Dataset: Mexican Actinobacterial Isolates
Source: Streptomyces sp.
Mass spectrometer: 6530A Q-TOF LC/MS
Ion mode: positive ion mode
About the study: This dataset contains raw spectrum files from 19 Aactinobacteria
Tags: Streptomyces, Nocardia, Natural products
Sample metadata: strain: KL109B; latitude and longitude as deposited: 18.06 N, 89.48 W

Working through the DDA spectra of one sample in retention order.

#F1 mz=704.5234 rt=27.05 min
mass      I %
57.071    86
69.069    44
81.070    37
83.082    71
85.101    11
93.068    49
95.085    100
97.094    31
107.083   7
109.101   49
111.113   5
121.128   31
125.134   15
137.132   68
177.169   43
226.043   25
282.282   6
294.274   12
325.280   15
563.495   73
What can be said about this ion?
Fragment formulas: 137.132 C10H17+, 95.085 C7H11+, 93.068 C7H9+, 57.071 C4H9+. phosphatidylethanolamine; PE 33:1; C38H74NO8P; [M+H]+.

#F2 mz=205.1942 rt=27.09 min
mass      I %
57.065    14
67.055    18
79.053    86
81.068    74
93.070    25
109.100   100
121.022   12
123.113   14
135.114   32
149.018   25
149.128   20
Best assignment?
Fragment formulas: 109.100 C8H13+, 79.053 C6H7+. Composition C15H25+; not identified further. (p = 0.99)

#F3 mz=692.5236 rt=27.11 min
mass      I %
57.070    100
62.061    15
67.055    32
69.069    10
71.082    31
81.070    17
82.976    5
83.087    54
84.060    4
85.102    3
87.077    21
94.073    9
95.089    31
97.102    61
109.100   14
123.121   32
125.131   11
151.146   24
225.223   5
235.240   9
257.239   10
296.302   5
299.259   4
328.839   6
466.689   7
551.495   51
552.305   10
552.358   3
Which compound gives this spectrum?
Fragment formulas: 97.102 C7H13+, 57.070 C4H9+. phosphatidylethanolamine; PE 32:0; C37H74NO8P; [M+H]+.

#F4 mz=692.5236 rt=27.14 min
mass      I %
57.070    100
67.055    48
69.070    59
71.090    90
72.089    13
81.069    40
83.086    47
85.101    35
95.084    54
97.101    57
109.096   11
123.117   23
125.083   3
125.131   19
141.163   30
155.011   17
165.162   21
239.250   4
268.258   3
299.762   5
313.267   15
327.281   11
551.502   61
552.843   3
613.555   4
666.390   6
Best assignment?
Fragment formulas: 551.502 C35H67O4+, 69.070 C5H9+, 57.070 C4H9+. phosphatidylethanolamine; PE 32:0; C37H74NO8P; [M+H]+. Sum composition; the individual chains are not resolved.

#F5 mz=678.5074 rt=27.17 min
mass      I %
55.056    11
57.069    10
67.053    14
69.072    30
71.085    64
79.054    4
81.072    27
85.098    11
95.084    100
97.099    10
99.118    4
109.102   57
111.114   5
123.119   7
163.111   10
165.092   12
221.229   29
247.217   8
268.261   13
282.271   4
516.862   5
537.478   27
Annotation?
Assigned ions: 109.102 C8H13+, 95.084 C7H11+, 71.085 C5H11+. Composition C36H73NO8P+; not identified further. Likely class: Glycerophospholipids. (p = 1.00)

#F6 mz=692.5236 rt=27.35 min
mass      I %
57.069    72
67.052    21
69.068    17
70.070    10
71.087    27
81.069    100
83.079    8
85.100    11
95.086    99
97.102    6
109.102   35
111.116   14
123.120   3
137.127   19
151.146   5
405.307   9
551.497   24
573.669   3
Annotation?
Composition C37H75NO8P+; not identified further. Likely class: Glycerophospholipids. (p = 0.99)

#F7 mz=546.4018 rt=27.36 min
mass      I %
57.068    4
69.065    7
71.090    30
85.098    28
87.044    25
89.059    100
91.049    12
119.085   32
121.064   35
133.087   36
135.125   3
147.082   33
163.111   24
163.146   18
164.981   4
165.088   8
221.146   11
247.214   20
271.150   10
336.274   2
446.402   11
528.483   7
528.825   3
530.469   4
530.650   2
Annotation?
Composition C29H56NO8+; not identified further. Likely class: Phenol ethers. (p = 0.93)

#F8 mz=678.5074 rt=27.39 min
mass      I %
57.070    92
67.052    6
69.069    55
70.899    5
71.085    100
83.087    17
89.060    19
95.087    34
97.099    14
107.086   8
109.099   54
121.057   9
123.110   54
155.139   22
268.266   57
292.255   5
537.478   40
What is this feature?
Fragments: 268.266 C17H34NO+, 71.085 C5H11+, 57.070 C4H9+. Composition C36H73NO8P+; not identified further. Likely class: Glycerophospholipids. (p = 0.98)

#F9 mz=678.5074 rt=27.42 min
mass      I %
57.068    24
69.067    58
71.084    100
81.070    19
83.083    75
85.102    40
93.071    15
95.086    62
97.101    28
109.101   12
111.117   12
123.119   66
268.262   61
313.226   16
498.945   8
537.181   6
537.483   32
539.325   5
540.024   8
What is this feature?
Fragment formulas: 268.262 C17H34NO+, 97.101 C7H13+, 95.086 C7H11+, 85.102 C6H13+, 71.084 C5H11+, 57.068 C4H9+. Lipid: PE 31:0 (C36H72NO8P, [M+H]+).

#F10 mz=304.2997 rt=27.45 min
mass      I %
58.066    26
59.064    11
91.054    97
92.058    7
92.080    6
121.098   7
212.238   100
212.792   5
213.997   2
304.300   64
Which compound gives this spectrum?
Assigned ions: 212.238 C14H30N+, 91.054 C7H7+, 58.066 C3H8N+. Benzododecinium, CCCCCCCCCCCC[N+](C)(C)Cc1ccccc1 or a close isomer (C21H38N, [M]+). Likely class: Benzene and substituted derivatives. (p = 0.94).
Candidates for C21H38N [M]+, with the chance of each: 94% Benzododecinium, CCCCCCCCCCCC[N+](C)(C)Cc1ccccc1 | 6% not listed

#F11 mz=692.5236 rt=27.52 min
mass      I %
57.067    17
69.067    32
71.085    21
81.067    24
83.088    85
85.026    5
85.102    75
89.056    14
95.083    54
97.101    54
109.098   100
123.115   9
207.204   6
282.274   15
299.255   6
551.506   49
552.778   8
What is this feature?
Fragments: 551.506 C35H67O4+, 97.101 C7H13+, 85.102 C6H13+. Level 3: PE 32:0 | C37H74NO8P | [M+H]+. Sum composition; the individual chains are not resolved.

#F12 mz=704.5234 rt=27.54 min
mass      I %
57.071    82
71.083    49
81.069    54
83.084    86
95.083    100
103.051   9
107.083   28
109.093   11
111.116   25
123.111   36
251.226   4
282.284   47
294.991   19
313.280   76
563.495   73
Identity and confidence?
Fragments: 111.116 C8H15+, 83.084 C6H11+, 81.069 C6H9+, 57.071 C4H9+. Fragments are those of a phosphatidylethanolamine. Mass fits PE 33:1, C38H74NO8P, as [M+H]+. Sum composition; the individual chains are not resolved.

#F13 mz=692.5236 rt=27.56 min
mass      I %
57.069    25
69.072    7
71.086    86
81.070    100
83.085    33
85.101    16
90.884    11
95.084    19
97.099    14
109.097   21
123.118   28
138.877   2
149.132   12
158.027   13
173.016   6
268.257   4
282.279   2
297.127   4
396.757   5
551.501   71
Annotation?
Fragments: 81.070 C6H9+, 71.086 C5H11+. Level 3: PE 32:0 | C37H74NO8P | [M+H]+.

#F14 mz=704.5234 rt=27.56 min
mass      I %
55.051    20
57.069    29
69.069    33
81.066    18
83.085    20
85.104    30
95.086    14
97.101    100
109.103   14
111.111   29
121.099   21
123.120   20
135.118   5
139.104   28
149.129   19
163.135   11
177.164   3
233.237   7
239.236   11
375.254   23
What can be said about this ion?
Fragments: 375.254 C23H35O4+, 97.101 C7H13+, 69.069 C5H9+, 57.069 C4H9+. Likely formula C38H71O8P ([M+NH4]+, ion C38H75NO8P+). (p = 0.97).
Candidates for C38H74NO8P [M+H]+, with the chance of each: 4% CCCCCCCCCCCCCCCC(=O)OCC(COP(=O)(O)OCCN)OC(=O)CCCCCCCC1CC1CCCCCC | 96% not listed

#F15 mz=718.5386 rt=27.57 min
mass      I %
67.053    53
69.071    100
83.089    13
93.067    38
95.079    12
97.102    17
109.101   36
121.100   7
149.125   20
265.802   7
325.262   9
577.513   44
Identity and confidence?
Assigned ions: 109.101 C8H13+, 69.071 C5H9+, 67.053 C5H7+. Fragments are those of a phosphatidylethanolamine. Mass fits PE 34:1, C39H76NO8P, as [M+H]+.

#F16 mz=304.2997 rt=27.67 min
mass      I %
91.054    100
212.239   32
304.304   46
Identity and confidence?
Fragments: 212.239 C14H30N+, 91.054 C7H7+. Composition C21H38N+; not identified further. Likely class: Benzene and substituted derivatives. (p = 1.00)

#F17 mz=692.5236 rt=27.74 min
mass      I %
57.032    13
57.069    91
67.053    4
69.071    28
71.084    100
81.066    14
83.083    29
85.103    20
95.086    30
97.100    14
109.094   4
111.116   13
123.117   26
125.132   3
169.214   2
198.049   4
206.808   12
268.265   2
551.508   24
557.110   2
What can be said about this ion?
Fragments: 123.117 C9H15+, 95.086 C7H11+, 83.083 C6H11+, 71.084 C5H11+, 69.071 C5H9+, 57.069 C4H9+. Composition C37H75NO8P+; not identified further. Likely class: Glycerophospholipids. (p = 1.00)

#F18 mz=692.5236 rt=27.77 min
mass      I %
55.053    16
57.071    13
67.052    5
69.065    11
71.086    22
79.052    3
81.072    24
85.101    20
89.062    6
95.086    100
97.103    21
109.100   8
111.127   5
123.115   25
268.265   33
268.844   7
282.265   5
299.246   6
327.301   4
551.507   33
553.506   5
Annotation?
Assigned ions: 551.507 C35H67O4+, 268.265 C17H34NO+, 123.115 C9H15+, 95.086 C7H11+. PE 32:0, C37H74NO8P, [M+H]+; phosphatidylethanolamine by its class-specific fragments. Sum composition; the individual chains are not resolved.

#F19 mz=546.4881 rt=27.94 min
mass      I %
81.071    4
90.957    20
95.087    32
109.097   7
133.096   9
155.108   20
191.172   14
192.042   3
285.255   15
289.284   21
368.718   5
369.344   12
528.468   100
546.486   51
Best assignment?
Not annotated.

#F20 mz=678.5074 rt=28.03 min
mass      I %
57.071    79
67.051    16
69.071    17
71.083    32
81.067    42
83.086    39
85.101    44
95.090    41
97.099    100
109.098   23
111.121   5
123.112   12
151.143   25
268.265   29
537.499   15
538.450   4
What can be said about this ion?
Peaks explained: 97.099 C7H13+, 85.101 C6H13+, 57.071 C4H9+. Composition C36H73NO8P+; not identified further. Likely class: Glycerophospholipids. (p = 0.95)

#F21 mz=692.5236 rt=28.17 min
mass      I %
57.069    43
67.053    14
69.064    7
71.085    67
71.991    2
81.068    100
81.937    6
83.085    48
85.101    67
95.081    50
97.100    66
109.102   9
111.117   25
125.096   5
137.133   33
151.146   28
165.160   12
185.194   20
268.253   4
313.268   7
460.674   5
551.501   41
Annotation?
phosphatidylethanolamine; PE 32:0; C37H74NO8P; [M+H]+.

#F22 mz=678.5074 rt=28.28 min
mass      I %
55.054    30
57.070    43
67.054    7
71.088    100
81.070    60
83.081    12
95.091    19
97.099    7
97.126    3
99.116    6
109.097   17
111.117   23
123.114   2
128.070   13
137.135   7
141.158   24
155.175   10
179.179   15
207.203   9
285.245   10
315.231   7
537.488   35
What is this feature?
Main product ions: 537.488 C34H65O4+, 81.070 C6H9+, 57.070 C4H9+. [M+H]+ of PE 31:0, C36H72NO8P (rule-based lipid annotation).
